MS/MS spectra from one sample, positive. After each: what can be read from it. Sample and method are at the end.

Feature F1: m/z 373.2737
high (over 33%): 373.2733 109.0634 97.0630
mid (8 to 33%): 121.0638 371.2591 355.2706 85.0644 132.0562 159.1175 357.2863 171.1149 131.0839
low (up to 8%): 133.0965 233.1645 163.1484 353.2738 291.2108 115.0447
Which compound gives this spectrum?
Composition C24H37O3+; not identified further. Class: Steroids and steroid derivatives. Estimated probability 0.91. RT 296 s.
Annotated peaks: 85.0644: C5H9O+; 109.0634: C7H9O+; 121.0638: C8H9O+; 131.0839: C10H11+; 132.0562: C9H8O+•; 171.1149: C13H15+; 373.2733: precursor
Candidates for C24H36O3 [M+H]+, with the chance of each: CC(=O)OCC(C)C1CCC2C3CCC4=CC(=O)CCC4(C)C3CCC12C: 0.14; CCCCCOCC12CCC3C(CCC4=CC(=O)CCC43C)C1CCC2=O: 0.07; Testosterone valerate, CCCCC(=O)OC1CCC2C3CCC4=CC(=O)CCC4(C)C3CCC12C: 0.05; CC(C)(C)C(=O)OC1CCC2C3CCC4=CC(=O)CCC4(C)C3CCC12C: 0.03; none of these: 0.71

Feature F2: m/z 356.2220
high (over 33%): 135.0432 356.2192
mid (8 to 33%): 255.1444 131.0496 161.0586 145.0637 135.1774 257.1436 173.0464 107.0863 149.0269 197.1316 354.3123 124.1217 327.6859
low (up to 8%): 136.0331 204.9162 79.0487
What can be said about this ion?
Composition C22H30NO3+; not identified further. Estimated probability 0.94. RT 312 s.
Annotated peaks: 135.0432: C8H7O2+; 145.0637: C10H9O+; 161.0586: C10H9O2+ (loss of C12H21NO); 197.1316: C15H17+ (loss of C7H13NO3); 356.2192: precursor

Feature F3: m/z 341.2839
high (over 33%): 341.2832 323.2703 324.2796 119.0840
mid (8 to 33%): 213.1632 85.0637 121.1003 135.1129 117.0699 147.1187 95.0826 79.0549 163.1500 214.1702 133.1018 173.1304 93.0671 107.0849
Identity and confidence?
Composition C24H37O+; not identified further. Estimated probability 0.93. RT 314 s.
Annotated peaks: 85.0637: C5H9O+; 107.0849: C8H11+; 117.0699: C9H9+; 119.0840: C9H11+; 121.1003: C9H13+; 213.1632: C16H21+ (loss of C8H16O); 214.1702: C16H22+•; 323.2703: C24H35+ (loss of H2O); 324.2796: C24H36+•; 341.2832: precursor

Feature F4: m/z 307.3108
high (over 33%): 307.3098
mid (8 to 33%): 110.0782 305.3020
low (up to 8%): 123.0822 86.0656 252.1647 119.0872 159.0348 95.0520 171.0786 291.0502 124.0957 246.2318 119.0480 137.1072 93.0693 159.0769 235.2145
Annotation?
No confident match or formula. RT 318 s.

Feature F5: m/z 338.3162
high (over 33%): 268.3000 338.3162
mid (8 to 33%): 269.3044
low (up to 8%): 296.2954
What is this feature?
Unknown. RT 332 s.

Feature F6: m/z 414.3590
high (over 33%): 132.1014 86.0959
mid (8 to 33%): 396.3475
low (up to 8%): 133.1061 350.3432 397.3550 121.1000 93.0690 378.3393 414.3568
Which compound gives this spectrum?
Composition C24H48NO4+; not identified further. Estimated probability 1.00. RT 337 s.
Annotated peaks: 86.0959: C5H12N+; 93.0690: C7H9+; 121.1000: C9H13+; 132.1014: C6H14NO2+; 414.3568: precursor

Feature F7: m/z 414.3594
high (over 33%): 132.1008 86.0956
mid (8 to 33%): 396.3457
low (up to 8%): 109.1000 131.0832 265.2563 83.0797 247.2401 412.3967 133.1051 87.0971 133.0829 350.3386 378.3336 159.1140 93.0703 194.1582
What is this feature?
Composition C24H48NO4+; not identified further. Estimated probability 1.00. RT 338 s.
Annotated peaks: 86.0956: C5H12N+; 109.1000: C8H13+; 132.1008: C6H14NO2+; 350.3386: C23H44NO+ (loss of CH2O2 + H2O); 378.3336: C24H44NO2+ (loss of 2 H2O); 396.3457: C24H46NO3+ (loss of H2O)

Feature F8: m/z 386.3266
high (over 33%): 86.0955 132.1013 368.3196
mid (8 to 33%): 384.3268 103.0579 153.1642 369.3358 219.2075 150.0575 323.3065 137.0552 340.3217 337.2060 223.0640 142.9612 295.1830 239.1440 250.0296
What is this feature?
Composition C22H44NO4+; not identified further. Estimated probability 1.00. RT 355 s.
Annotated peaks: 86.0955: C5H12N+; 132.1013: C6H14NO2+

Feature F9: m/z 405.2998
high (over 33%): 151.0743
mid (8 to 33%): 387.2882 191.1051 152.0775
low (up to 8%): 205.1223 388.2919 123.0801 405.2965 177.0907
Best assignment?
Composition C25H41O4+; not identified further. Estimated probability 1.00. RT 356 s.
Annotated peaks: 151.0743: C9H11O2+; 191.1051: C12H15O2+; 387.2882: C25H39O3+ (loss of H2O); 405.2965: precursor

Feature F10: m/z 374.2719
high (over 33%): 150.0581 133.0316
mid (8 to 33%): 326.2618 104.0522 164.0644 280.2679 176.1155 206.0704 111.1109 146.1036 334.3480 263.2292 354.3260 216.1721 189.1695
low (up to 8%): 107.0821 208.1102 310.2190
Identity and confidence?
C20H40NO3S+; most likely C20H39NO3S as [M+H]+. No structure assigned. Class: Carboxylic acids and derivatives. Estimated probability 0.98. RT 359 s.
Annotated peaks: 104.0522: C4H10NS+; 133.0316: C5H9O2S+; 150.0581: C5H12NO2S+; 164.0644: C10H12S+•; 310.2190: C18H32NOS+ (loss of C2H8O2)
Candidates for C20H39NO3S [M+H]+, with the chance of each: 4-methylsulfanyl-2-(pentadecanoylamino)butanoic acid, CCCCCCCCCCCCCCC(=O)NC(CCSC)C(=O)O (in silico): 0.09; none of these: 0.91

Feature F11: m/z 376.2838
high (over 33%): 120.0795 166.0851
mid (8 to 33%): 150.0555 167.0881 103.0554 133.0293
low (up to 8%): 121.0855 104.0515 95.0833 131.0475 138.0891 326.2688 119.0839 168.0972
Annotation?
C23H38NO3+; most likely C23H37NO3 as [M+H]+. No structure assigned. Estimated probability 0.96. RT 366 s.
Annotated peaks: 120.0795: C8H10N+; 131.0475: C9H7O+; 166.0851: C9H12NO2+
Candidates for C23H37NO3 [M+H]+, with the chance of each: N-Tetradecanoylphenylalanine, CCCCCCCCCCCCCC(=O)NC(Cc1ccccc1)C(=O)O: 0.33; none of these: 0.67

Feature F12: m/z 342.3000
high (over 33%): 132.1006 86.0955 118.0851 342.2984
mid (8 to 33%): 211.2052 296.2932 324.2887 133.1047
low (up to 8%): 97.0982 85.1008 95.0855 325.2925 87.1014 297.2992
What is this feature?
C20H40NO3+; most likely C20H39NO3 as [M+H]+. No structure assigned. Estimated probability 0.97. RT 366 s.
Annotated peaks: 85.1008: C6H13+; 86.0955: C5H12N+; 118.0851: C5H12NO2+; 132.1006: C6H14NO2+; 211.2052: C14H27O+ (loss of C6H13NO2); 296.2932: C19H38NO+ (loss of CH2O2); 324.2887: C20H38NO2+ (loss of H2O); 342.2984: precursor
Candidates for C20H39NO3 [M+H]+, with the chance of each: Leu-C14:0, CCCCCCCCCCCCCC(=O)NC(CC(C)C)C(=O)O: 0.30; none of these: 0.70

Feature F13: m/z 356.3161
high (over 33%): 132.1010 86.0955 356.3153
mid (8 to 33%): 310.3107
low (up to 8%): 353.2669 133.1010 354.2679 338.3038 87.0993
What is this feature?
C21H41NO3, [M+H]+, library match (level 2). SMILES CCCCCCCCCCCCCCC(=O)NC(CC(C)C)C(=O)O The spectrum does not place double bonds or branches. RT 381 s.
Annotated peaks: 86.0955: C5H12N+; 132.1010: C6H14NO2+; 338.3038: C21H40NO2+ (loss of H2O); 356.3153: precursor

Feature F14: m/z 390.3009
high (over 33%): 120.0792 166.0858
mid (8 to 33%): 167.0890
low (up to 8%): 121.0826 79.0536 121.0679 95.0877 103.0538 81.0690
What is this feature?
[M+H]+, C24H39NO3, CCCCCCCCCCCCCCC(=O)NC(Cc1ccccc1)C(=O)O, Phe-C15:0 [level 2] Chain, branch and double-bond positions are not determined. RT 381 s.
Annotated peaks: 103.0538: C8H7+; 120.0792: C8H10N+; 166.0858: C9H12NO2+

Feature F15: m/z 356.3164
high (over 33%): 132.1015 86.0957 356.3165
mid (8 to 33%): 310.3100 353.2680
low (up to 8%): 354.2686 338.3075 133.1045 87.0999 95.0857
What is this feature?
[M+H]+ of C21H41NO3; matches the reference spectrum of CCCCCCCCCCCCCCC(=O)NC(CC(C)C)C(=O)O. Chain, branch and double-bond positions are not determined. RT 382 s.
Annotated peaks: 86.0957: C5H12N+; 95.0857: C7H11+; 132.1015: C6H14NO2+; 356.3165: precursor

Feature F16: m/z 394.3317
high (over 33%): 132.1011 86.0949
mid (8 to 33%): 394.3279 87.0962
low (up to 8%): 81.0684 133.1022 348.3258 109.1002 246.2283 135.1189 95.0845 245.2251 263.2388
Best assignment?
[M+H]+ of FA 18:2 amide of leucine, C24H43NO3; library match, given at the level the spectrum supports. RT 390 s.
Annotated peaks: 81.0684: C6H9+; 86.0949: C5H12N+; 95.0845: C7H11+; 109.1002: C8H13+; 132.1011: C6H14NO2+; 245.2251: C18H29+ (loss of C6H15NO3)

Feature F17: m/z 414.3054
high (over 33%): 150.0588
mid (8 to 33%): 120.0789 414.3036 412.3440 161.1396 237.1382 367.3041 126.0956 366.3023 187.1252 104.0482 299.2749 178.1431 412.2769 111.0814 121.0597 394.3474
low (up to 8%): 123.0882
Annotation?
No confident match or formula. RT 400 s.

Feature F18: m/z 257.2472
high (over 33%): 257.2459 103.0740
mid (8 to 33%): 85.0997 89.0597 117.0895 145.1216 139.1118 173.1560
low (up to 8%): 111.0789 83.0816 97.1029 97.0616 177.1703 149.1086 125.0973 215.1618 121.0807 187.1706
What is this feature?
Composition C16H33O2+; not identified further. Class: Fatty Acyls. Estimated probability 1.00. RT 412 s.
Annotated peaks: 85.0997: C6H13+ (loss of C10H20O2); 103.0740: C5H11O2+ (loss of C11H22); 111.0789: C7H11O+ (loss of C9H22O); 117.0895: C6H13O2+ (loss of C10H20); 139.1118: C9H15O+ (loss of C7H18O); 145.1216: C8H17O2+ (loss of C8H16); 257.2459: precursor
Candidates for C16H32O2 [M+H]+, with the chance of each: Methyl pentadecanoate, CCCCCCCCCCCCCCC(=O)OC: 0.25; Ethyl myristate, CCCCCCCCCCCCCC(=O)OCC: 0.07; none of these: 0.68

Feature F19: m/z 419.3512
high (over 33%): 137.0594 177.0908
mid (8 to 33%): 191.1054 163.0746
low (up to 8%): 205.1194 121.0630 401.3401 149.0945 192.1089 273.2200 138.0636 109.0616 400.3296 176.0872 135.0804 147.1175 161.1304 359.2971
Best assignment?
C27H47O3+; most likely C27H46O3 as [M+H]+. No structure assigned. Class: Prenol lipids. Estimated probability 0.94. RT 419 s.
Annotated peaks: 137.0594: C8H9O2+; 149.0945: C10H13O+; 163.0746: C10H11O2+; 177.0908: C11H13O2+; 191.1054: C12H15O2+; 273.2200: C19H29O+ (loss of C8H18O2); 401.3401: C27H45O2+ (loss of H2O)
Candidates for C27H46O3 [M+H]+, with the chance of each: Cc1cc(O)cc2c1OC(C)(CCCC(C)CCCC(C)CCCC(C)CO)CC2: 0.49; none of these: 0.51

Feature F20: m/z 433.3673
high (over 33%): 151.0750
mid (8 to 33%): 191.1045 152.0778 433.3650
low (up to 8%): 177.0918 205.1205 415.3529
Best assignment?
C28H49O3+; most likely C28H48O3 as [M+H]+. No structure assigned. Estimated probability 0.96. RT 437 s.
Annotated peaks: 151.0750: C9H11O2+; 191.1045: C12H15O2+; 205.1205: C13H17O2+; 433.3650: precursor
Candidates for C28H48O3 [M+H]+, with the chance of each: 13'-Hydroxy-gamma-tocopherol, Cc1c(O)cc2c(c1C)OC(C)(CCCC(C)CCCC(C)CCCC(C)CO)CC2: 0.30; Cc1cc(O)c(C)c2c1OC(C)(CCCC(C)CCCC(C)CCCC(C)CO)CC2 (in silico): 0.04; none of these: 0.66

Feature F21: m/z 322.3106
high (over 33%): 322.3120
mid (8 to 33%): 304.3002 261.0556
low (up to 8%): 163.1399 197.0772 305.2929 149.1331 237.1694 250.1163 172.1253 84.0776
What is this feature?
No confident match or formula. RT 470 s.

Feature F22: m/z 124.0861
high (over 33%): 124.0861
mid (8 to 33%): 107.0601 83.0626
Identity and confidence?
Composition C6H10N3+; not identified further. Estimated probability 0.99. RT 574 s.
Annotated peaks: 107.0601: C6H7N2+ (loss of NH3); 124.0861: precursor

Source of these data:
Organism: Homo sapiens
Acquired on: maXis
Run details: extract: methanol-water (1:1); material: feces; clinical group: healthy; method: reverse phase C18, ESI positive, maXis II
Data set: twin study
